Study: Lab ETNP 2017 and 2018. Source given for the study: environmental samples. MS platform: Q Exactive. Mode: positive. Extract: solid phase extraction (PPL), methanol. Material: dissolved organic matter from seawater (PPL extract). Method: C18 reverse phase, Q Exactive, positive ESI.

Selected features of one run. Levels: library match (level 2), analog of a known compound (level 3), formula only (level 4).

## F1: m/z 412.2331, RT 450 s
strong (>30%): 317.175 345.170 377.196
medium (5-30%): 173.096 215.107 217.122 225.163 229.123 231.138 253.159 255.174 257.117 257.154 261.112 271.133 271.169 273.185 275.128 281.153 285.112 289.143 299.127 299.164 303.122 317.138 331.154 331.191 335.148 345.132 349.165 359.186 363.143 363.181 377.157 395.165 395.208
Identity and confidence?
Likely formula C21H30O7 ([M+NH4]+, ion C21H34NO7+).

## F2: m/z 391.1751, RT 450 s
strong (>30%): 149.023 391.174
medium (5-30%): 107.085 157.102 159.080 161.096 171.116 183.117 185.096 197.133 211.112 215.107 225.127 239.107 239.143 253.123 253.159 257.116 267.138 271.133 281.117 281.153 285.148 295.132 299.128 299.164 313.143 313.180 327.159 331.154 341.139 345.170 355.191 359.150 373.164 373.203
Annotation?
Composition C21H27O7+; not identified further.

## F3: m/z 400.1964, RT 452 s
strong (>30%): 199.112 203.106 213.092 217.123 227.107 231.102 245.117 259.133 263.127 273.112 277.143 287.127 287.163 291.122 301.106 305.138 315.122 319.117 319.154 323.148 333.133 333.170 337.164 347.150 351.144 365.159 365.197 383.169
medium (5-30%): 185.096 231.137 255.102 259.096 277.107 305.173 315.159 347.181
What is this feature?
Composition C19H30NO8+; not identified further.

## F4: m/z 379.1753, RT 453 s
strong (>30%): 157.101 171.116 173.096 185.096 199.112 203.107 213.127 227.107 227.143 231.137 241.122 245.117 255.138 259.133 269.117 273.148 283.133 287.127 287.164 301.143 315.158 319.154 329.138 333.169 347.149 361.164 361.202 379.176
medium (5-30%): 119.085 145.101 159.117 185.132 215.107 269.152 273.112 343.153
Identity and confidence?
Composition C20H27O7+; not identified further.

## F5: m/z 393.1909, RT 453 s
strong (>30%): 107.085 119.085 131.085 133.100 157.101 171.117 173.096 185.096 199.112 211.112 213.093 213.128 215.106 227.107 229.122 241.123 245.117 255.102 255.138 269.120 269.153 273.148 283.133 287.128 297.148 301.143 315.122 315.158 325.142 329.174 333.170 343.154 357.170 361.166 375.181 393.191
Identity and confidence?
Composition C21H29O7+; not identified further.

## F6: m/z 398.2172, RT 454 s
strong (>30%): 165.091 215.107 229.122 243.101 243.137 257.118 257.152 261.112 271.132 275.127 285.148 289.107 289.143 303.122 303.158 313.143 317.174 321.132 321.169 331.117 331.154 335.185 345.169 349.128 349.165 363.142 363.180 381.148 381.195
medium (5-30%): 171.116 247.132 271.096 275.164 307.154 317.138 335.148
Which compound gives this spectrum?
Likely formula C20H28O7 ([M+NH4]+, ion C20H32NO7+).

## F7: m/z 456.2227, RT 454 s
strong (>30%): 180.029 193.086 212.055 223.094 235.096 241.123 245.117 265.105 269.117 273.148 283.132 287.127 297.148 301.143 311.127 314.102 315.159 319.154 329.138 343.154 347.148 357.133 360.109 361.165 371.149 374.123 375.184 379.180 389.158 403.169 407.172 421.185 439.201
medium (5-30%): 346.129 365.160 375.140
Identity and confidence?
Composition C22H34NO9+; not identified further.

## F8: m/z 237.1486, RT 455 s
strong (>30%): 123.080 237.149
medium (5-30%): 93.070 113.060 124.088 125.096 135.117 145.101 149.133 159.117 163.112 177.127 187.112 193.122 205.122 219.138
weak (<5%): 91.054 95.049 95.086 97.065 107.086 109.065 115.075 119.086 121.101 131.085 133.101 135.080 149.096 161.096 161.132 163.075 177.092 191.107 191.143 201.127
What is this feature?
Composition C14H21O3+; not identified further.

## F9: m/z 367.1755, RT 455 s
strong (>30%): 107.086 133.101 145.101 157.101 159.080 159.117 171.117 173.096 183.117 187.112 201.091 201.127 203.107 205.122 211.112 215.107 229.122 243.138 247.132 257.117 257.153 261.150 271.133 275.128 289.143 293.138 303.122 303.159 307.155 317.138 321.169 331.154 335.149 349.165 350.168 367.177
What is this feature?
Composition C19H27O7+; not identified further.

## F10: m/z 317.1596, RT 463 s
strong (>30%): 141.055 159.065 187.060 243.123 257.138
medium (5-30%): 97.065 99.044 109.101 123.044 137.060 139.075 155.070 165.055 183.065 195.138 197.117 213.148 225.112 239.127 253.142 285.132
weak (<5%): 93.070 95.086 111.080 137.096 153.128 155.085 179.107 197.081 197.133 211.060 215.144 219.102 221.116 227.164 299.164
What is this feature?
Likely formula C15H24O7 ([M+H]+, ion C15H25O7+).

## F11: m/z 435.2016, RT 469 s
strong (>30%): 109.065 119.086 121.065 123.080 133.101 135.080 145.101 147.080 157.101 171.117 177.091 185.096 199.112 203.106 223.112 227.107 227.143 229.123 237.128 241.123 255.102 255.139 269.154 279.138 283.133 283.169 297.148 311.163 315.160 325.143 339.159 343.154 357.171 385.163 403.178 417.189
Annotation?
No confident match or formula.

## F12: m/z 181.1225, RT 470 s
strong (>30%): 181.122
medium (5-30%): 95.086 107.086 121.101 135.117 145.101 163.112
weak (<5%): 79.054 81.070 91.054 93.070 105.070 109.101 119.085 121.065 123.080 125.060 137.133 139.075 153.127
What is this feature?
C11H16O2, seen as [M+H]+. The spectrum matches Dihydroactinidiolide, CC1(C)CCCC2(C)OC(=O)C=C12 (MSI level 2).

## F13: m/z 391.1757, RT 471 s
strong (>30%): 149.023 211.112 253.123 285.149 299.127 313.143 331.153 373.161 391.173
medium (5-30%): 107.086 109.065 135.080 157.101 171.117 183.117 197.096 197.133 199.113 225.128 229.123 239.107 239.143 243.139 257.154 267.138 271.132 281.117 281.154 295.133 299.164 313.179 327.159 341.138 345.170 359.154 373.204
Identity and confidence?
Composition C21H27O7+; not identified further.

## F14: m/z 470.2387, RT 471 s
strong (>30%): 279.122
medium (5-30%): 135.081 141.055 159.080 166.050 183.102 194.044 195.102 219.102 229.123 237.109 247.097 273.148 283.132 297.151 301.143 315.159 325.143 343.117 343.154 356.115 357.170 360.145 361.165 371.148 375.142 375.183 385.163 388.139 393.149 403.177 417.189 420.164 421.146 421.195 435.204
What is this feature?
Likely formula C23H32O9 ([M+NH4]+, ion C23H36NO9+).

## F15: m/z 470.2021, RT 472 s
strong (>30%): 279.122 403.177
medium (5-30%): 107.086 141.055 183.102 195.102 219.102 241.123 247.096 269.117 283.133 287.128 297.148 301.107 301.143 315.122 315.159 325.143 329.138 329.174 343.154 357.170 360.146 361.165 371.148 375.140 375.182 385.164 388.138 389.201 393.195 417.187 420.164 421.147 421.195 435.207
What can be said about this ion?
Composition C22H32NO10+; not identified further.

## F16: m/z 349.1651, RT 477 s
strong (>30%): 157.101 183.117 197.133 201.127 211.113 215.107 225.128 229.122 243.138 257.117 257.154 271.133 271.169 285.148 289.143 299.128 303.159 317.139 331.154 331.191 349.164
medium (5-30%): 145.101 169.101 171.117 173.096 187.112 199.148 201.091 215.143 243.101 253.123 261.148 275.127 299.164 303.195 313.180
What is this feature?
Composition C19H25O6+; not identified further.

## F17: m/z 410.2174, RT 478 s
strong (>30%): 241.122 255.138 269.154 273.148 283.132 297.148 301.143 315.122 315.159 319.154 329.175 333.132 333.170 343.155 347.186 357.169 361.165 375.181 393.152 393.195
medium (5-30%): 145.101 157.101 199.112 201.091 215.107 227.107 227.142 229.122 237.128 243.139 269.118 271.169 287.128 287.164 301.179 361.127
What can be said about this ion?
Likely formula C21H28O7 ([M+NH4]+, ion C21H32NO7+).

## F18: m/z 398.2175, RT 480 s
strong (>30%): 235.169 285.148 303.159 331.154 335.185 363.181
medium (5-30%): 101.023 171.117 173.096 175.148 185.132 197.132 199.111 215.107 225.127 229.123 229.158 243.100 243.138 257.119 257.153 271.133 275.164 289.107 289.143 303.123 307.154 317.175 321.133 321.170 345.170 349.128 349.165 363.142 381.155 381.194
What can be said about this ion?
Likely formula C20H28O7 ([M+NH4]+, ion C20H32NO7+).
